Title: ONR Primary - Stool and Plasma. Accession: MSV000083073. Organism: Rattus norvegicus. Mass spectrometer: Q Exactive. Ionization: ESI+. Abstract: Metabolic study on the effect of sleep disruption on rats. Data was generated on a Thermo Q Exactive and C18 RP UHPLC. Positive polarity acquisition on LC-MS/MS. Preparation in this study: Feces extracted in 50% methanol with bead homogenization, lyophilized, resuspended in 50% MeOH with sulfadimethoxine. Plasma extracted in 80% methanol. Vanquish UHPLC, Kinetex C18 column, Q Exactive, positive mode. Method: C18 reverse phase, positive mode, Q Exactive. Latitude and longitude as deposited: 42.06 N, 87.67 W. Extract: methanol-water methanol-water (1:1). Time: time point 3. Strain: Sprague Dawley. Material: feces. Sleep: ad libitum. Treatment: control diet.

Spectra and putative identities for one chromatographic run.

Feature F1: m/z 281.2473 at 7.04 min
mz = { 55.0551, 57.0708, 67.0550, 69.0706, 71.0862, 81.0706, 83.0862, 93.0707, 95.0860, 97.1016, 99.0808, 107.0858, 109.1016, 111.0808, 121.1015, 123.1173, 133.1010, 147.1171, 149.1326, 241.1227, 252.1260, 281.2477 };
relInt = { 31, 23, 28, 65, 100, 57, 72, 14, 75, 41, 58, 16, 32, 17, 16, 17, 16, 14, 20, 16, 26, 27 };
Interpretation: Ion formula C18H33O2+; adduct and structure open. Likely class: Fatty Acyls. (p = 1.00).
Peak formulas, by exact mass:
281.2477 C18H33O2+ precursor
149.1326 C11H17+
147.1171 C11H15+
133.1010 C10H13+
123.1173 C9H15+
121.1015 C9H13+
111.0808 C7H11O+
109.1016 C8H13+
107.0858 C8H11+
99.0808 C6H11O+
97.1016 C7H13+
95.0860 C7H11+
93.0707 C7H9+
83.0862 C6H11+
81.0706 C6H9+
71.0862 C5H11+
69.0706 C5H9+
67.0550 C5H7+
57.0708 C4H9+
55.0551 C4H7+

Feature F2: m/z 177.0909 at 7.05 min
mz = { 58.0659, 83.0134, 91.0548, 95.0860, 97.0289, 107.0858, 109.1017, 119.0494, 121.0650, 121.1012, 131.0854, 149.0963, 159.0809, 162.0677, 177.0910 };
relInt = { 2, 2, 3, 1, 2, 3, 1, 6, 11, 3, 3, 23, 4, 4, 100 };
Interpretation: Ion formula C11H13O2+; adduct and structure open. (p = 1.00).
Peak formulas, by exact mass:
177.0910 C11H13O2+ precursor
162.0677 C10H10O2+•
159.0809 C11H11O+
149.0963 C10H13O+
131.0854 C10H11+
121.1012 C9H13+
121.0650 C8H9O+
119.0494 C8H7O+
107.0858 C8H11+
97.0289 C5H5O2+
95.0860 C7H11+
91.0548 C7H7+
83.0134 C4H3O2+

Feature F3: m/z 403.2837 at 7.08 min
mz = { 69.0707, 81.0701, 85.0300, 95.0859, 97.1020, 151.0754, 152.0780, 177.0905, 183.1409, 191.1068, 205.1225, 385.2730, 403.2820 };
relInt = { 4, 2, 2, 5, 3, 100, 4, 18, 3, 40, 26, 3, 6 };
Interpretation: Ion formula C25H39O4+; adduct and structure open. (p = 1.00).
Peak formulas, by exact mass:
403.2820 C25H39O4+ precursor
205.1225 C13H17O2+
191.1068 C12H15O2+
177.0905 C11H13O2+
151.0754 C9H11O2+
95.0859 C7H11+

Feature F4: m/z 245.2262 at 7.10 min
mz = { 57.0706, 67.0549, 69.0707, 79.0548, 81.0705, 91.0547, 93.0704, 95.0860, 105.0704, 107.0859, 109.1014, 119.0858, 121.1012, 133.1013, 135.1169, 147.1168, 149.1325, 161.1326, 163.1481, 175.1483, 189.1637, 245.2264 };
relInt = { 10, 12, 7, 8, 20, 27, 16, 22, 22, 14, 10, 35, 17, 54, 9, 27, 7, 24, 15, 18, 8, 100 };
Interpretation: Ion formula C18H29+; adduct and structure open. (p = 1.00).
Peak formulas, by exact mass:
245.2264 C18H29+ precursor
189.1637 C14H21+
175.1483 C13H19+
163.1481 C12H19+
161.1326 C12H17+
149.1325 C11H17+
147.1168 C11H15+
135.1169 C10H15+
133.1013 C10H13+
121.1012 C9H13+
119.0858 C9H11+
109.1014 C8H13+
107.0859 C8H11+
105.0704 C8H9+
95.0860 C7H11+
93.0704 C7H9+
91.0547 C7H7+
81.0705 C6H9+
79.0548 C6H7+
69.0707 C5H9+
67.0549 C5H7+
57.0706 C4H9+

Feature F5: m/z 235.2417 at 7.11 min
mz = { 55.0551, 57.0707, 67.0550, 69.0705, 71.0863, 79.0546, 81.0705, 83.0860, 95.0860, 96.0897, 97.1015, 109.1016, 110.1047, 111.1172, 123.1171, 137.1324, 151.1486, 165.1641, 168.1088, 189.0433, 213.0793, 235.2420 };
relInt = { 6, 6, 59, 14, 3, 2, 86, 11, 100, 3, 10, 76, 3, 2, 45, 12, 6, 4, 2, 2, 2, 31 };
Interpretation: Ion formula C17H31+; adduct and structure open. (p = 1.00).
Peak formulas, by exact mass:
235.2420 C17H31+ precursor
151.1486 C11H19+
137.1324 C10H17+
123.1171 C9H15+
109.1016 C8H13+
97.1015 C7H13+
95.0860 C7H11+
83.0860 C6H11+
81.0705 C6H9+
69.0705 C5H9+
67.0550 C5H7+
57.0707 C4H9+
55.0551 C4H7+
Chance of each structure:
heptadeca-8,10-dien-7-ol, CCCCCCC=CC=CC(O)CCCCCC as [M+H-H2O]+ 12%
heptadeca-9,11-dien-8-ol, CCCCCC=CC=CC(O)CCCCCCC as [M+H-H2O]+ 12%
heptadeca-7,9-dien-6-ol, CCCCCCCC=CC=CC(O)CCCCC as [M+H-H2O]+ 12%
3Z,6Z,9Z-Heptadecatriene, CCC=CCC=CCC=CCCCCCCC as [M+H]+ 8%
something else 56%

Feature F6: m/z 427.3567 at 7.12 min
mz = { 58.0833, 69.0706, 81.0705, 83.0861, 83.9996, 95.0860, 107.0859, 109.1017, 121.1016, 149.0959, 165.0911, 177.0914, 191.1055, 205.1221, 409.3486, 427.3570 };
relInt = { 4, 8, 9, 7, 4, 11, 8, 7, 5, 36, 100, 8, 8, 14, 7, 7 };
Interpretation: Ion formula C29H47O2+; adduct and structure open. (p = 1.00).
Peak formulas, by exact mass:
427.3570 C29H47O2+ precursor
409.3486 C29H45O+
205.1221 C13H17O2+
177.0914 C11H13O2+
165.0911 C10H13O2+
149.0959 C10H13O+
121.1016 C9H13+
109.1017 C8H13+
107.0859 C8H11+
95.0860 C7H11+
83.0861 C6H11+
81.0705 C6H9+
69.0706 C5H9+

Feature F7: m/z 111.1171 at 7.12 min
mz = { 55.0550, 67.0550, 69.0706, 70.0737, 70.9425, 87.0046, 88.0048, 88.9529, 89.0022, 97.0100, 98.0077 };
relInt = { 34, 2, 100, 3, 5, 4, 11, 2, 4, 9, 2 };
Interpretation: Ion formula C8H15+; adduct and structure open. (p = 0.99).
Peak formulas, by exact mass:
69.0706 C5H9+
55.0550 C4H7+

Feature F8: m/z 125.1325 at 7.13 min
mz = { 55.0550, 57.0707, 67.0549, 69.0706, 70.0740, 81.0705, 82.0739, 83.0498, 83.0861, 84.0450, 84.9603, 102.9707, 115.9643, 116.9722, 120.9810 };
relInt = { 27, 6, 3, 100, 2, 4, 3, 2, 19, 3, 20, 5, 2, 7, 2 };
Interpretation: Ion formula C9H17+; adduct and structure open. (p = 0.99).
Peak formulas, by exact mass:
83.0861 C6H11+
69.0706 C5H9+
57.0707 C4H9+
55.0550 C4H7+

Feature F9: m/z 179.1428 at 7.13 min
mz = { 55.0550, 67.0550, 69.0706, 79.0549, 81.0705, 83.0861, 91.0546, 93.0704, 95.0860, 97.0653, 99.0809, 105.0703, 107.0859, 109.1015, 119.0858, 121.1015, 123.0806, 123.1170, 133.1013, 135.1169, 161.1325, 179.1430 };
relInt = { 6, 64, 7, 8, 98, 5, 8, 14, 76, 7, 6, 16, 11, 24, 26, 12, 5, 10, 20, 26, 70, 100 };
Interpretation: Ion formula C12H19O+; adduct and structure open. (p = 1.00).
Peak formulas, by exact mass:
179.1430 C12H19O+ precursor
161.1325 C12H17+
135.1169 C10H15+
133.1013 C10H13+
123.1170 C9H15+
123.0806 C8H11O+
121.1015 C9H13+
119.0858 C9H11+
109.1015 C8H13+
107.0859 C8H11+
105.0703 C8H9+
99.0809 C6H11O+
97.0653 C6H9O+
95.0860 C7H11+
93.0704 C7H9+
91.0546 C7H7+
83.0861 C6H11+
81.0705 C6H9+
79.0549 C6H7+
69.0706 C5H9+
67.0550 C5H7+
55.0550 C4H7+

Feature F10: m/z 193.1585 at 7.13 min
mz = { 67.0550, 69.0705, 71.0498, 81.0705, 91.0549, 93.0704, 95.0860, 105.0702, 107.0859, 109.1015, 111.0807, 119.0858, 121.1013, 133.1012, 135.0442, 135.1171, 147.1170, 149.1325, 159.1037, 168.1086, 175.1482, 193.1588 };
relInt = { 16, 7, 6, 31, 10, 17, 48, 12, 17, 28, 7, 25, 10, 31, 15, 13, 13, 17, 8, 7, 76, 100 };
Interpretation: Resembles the [M+H-2H2O]+ spectrum of 12-Hydroxy lauric acid (O=C(O)CCCCCCCCCCCO, m/z 181.1587); the precursor differs by +C. (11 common, 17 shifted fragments) That gives C13H21O+. The link is tentative.
Peak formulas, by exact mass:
193.1588 C13H21O+ precursor
175.1482 C13H19+
149.1325 C11H17+
147.1170 C11H15+
135.1171 C10H15+
133.1012 C10H13+
121.1013 C9H13+
119.0858 C9H11+
111.0807 C7H11O+
109.1015 C8H13+
107.0859 C8H11+
105.0702 C8H9+
95.0860 C7H11+
93.0704 C7H9+
91.0549 C7H7+
81.0705 C6H9+
71.0498 C4H7O+
69.0705 C5H9+
67.0550 C5H7+

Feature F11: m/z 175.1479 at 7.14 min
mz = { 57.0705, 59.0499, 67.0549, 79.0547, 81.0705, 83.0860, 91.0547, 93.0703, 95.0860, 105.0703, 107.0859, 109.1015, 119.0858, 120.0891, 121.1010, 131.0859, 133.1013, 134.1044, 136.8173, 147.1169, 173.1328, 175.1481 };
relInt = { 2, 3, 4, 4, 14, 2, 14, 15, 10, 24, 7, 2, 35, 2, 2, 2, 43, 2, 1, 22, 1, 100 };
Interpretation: Ion formula C13H19+; adduct and structure open. (p = 1.00) May be an in-source fragment of F10.
Peak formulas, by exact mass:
175.1481 C13H19+ precursor
147.1169 C11H15+
133.1013 C10H13+
121.1010 C9H13+
119.0858 C9H11+
107.0859 C8H11+
105.0703 C8H9+
95.0860 C7H11+
93.0703 C7H9+
91.0547 C7H7+
81.0705 C6H9+
79.0547 C6H7+
67.0549 C5H7+
57.0705 C4H9+

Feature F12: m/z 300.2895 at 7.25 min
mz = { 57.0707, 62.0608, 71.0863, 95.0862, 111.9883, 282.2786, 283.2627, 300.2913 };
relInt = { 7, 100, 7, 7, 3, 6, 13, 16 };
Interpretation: Level 2: Palmitoylethanolamide | C18H37NO2 | [M+H]+ | CCCCCCCCCCCCCCCC(=O)NCCO In shorthand, NAE 16:0. Chain, branch and double-bond positions are not determined. Class: Carboximidic acids and derivatives.
Peak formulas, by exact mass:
300.2913 C18H38NO2+ precursor
283.2627 C18H35O2+
95.0862 C7H11+
71.0863 C5H11+
62.0608 C2H8NO+
57.0707 C4H9+

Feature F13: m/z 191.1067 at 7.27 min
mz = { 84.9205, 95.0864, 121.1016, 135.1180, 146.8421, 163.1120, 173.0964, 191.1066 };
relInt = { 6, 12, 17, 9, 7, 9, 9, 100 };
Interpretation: Ion formula C12H15O2+; adduct and structure open. (p = 0.99).
Peak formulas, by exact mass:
191.1066 C12H15O2+ precursor
173.0964 C12H13O+
163.1120 C11H15O+
135.1180 C10H15+
121.1016 C9H13+
95.0864 C7H11+
Chance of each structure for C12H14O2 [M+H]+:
1,2,3,4,5,6-hexahydronaphthalene-1,2-dicarbaldehyde, O=CC1CCC2=C(C=CCC2)C1C=O 22%
2-(6-oxocyclohexen-1-yl)cyclohex-2-en-1-one, O=C1CCCC=C1C1=CCCCC1=O 11%
C=C(C)CC1=CC(=O)C(C)=C(C)C1=O 6%
2-methyl-2-phenylmethoxybut-3-enal, C=CC(C)(C=O)OCc1ccccc1 5%
something else 56%

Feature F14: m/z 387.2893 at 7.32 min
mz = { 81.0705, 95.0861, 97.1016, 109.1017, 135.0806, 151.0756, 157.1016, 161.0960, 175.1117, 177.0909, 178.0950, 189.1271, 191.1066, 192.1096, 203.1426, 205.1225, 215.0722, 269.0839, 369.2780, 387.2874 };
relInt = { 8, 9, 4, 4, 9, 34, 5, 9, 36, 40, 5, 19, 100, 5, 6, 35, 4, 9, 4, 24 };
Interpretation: Tentative composition C25H39O3+. (p = 0.89).
Peak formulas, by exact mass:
387.2874 C25H39O3+ precursor
205.1225 C13H17O2+
203.1426 C14H19O+
191.1066 C12H15O2+
189.1271 C13H17O+
177.0909 C11H13O2+
175.1117 C12H15O+
161.0960 C11H13O+
157.1016 C12H13+
151.0756 C9H11O2+
135.0806 C9H11O+
109.1017 C8H13+
97.1016 C7H13+
95.0861 C7H11+
81.0705 C6H9+

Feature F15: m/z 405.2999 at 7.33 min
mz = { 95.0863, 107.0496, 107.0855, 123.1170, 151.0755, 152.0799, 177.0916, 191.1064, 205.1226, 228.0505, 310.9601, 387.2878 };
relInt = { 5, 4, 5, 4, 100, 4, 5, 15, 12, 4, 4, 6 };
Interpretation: Ion formula C25H41O4+; adduct and structure open. Likely class: Prenol lipids. (p = 1.00).
Peak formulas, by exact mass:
205.1226 C13H17O2+
191.1064 C12H15O2+
177.0916 C11H13O2+
151.0755 C9H11O2+
123.1170 C9H15+
107.0855 C8H11+
107.0496 C7H7O+
95.0863 C7H11+

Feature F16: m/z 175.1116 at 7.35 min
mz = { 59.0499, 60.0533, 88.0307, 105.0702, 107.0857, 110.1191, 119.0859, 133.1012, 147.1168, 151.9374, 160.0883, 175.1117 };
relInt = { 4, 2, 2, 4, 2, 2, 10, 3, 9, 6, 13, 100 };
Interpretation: Tentative composition C12H15O+. May be an in-source fragment. (p = 0.87).
Peak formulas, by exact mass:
175.1117 C12H15O+ precursor
160.0883 C11H12O+•
147.1168 C11H15+
133.1012 C10H13+
119.0859 C9H11+
107.0857 C8H11+
105.0702 C8H9+
88.0307 C7H4+•
59.0499 C3H7O+

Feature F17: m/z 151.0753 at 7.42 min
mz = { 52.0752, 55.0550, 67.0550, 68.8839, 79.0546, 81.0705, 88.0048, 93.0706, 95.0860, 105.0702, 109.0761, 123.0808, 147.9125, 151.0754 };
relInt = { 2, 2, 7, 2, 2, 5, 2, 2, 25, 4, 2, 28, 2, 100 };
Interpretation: Ion formula C9H11O2+; adduct and structure open. (p = 1.00).
Peak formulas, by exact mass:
151.0754 C9H11O2+ precursor
123.0808 C8H11O+
105.0702 C8H9+
95.0860 C7H11+
93.0706 C7H9+
81.0705 C6H9+
79.0546 C6H7+
67.0550 C5H7+
55.0550 C4H7+

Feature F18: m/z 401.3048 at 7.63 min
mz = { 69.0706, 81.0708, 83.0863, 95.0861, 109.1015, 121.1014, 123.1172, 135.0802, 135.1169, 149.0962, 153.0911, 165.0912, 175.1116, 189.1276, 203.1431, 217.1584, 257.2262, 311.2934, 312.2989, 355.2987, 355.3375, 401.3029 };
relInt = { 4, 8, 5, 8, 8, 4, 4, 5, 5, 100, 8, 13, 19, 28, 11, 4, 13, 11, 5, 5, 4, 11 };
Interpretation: Tentative composition C26H41O3+. (p = 0.89).
Peak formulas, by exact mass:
401.3029 C26H41O3+ precursor
257.2262 C19H29+
203.1431 C14H19O+
189.1276 C13H17O+
175.1116 C12H15O+
165.0912 C10H13O2+
153.0911 C9H13O2+
149.0962 C10H13O+
135.1169 C10H15+
135.0802 C9H11O+
121.1014 C9H13+
109.1015 C8H13+
95.0861 C7H11+
83.0863 C6H11+
81.0708 C6H9+
69.0706 C5H9+

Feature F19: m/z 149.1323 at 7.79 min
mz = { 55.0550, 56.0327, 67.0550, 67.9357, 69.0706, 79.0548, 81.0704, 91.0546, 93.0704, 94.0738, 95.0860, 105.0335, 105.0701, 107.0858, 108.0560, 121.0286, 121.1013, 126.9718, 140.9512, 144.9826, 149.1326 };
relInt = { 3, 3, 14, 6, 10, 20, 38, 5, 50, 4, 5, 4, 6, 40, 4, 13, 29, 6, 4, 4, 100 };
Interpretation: Ion formula C11H17+; adduct and structure open. (p = 1.00).
Peak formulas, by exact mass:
149.1326 C11H17+ precursor
121.1013 C9H13+
107.0858 C8H11+
105.0701 C8H9+
95.0860 C7H11+
93.0704 C7H9+
91.0546 C7H7+
81.0704 C6H9+
79.0548 C6H7+
69.0706 C5H9+
67.0550 C5H7+
55.0550 C4H7+

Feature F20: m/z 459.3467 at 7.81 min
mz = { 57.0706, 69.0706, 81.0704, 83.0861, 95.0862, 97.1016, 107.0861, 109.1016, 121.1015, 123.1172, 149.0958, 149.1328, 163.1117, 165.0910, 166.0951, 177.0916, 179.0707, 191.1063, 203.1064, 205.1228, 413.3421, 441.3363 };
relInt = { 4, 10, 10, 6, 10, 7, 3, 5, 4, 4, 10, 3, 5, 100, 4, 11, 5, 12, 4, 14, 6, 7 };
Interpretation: Ion formula C29H47O4+; adduct and structure open. Likely class: Prenol lipids. (p = 1.00).
Peak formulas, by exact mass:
441.3363 C29H45O3+
413.3421 C28H45O2+
205.1228 C13H17O2+
203.1064 C13H15O2+
191.1063 C12H15O2+
179.0707 C10H11O3+
177.0916 C11H13O2+
165.0910 C10H13O2+
163.1117 C11H15O+
149.0958 C10H13O+
123.1172 C9H15+
121.1015 C9H13+
109.1016 C8H13+
97.1016 C7H13+
95.0862 C7H11+
83.0861 C6H11+
81.0704 C6H9+
69.0706 C5H9+

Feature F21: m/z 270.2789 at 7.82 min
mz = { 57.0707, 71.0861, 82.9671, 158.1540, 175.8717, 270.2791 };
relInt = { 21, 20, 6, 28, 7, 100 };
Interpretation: Likely formula C17H35NO ([M+H]+, ion C17H36NO+). (p = 0.96).
Peak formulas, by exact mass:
270.2791 C17H36NO+ precursor
158.1540 C9H20NO+
71.0861 C5H11+
57.0707 C4H9+
Chance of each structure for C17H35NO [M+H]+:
N,N-bis(2-ethylhexyl)formamide, CCCCC(CC)CN(C=O)CC(CC)CCCC 28%
N,N-dioctylformamide, CCCCCCCCN(C=O)CCCCCCCC 6%
N-octylnonanamide, CCCCCCCCNC(=O)CCCCCCCC 4%
something else 62%

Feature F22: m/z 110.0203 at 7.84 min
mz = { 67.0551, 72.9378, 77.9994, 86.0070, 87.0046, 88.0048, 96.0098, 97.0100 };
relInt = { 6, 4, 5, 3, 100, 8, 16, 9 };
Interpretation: No annotation.

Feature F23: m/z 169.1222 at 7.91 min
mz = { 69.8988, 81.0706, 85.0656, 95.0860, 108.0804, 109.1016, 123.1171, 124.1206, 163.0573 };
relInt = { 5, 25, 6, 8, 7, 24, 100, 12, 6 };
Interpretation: Ion formula C10H17O2+; adduct and structure open. (p = 1.00).
Peak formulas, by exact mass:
123.1171 C9H15+
109.1016 C8H13+
95.0860 C7H11+
85.0656 C5H9O+
81.0706 C6H9+

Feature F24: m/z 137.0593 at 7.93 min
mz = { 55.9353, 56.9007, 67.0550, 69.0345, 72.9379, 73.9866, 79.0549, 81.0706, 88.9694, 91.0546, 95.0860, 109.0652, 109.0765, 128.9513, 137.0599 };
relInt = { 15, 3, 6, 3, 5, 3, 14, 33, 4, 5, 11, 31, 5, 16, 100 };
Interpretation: Ion formula C8H9O2+; adduct and structure open. (p = 1.00).
Peak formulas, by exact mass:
137.0599 C8H9O2+ precursor
109.0652 C7H9O+
91.0546 C7H7+
81.0706 C6H9+
79.0549 C6H7+
69.0345 C4H5O+
67.0550 C5H7+

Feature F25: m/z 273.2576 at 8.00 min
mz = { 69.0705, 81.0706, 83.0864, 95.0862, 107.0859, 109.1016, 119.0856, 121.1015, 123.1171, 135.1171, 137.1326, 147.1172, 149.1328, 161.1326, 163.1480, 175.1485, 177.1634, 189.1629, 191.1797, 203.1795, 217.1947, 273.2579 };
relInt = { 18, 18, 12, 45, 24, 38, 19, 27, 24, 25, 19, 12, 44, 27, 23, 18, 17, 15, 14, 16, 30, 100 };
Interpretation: Ion formula C20H33+; adduct and structure open. (p = 1.00).
Peak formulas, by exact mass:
273.2579 C20H33+ precursor
217.1947 C16H25+
203.1795 C15H23+
191.1797 C14H23+
177.1634 C13H21+
175.1485 C13H19+
163.1480 C12H19+
161.1326 C12H17+
149.1328 C11H17+
147.1172 C11H15+
137.1326 C10H17+
135.1171 C10H15+
123.1171 C9H15+
121.1015 C9H13+
119.0856 C9H11+
109.1016 C8H13+
107.0859 C8H11+
95.0862 C7H11+
83.0864 C6H11+
81.0706 C6H9+
69.0705 C5H9+
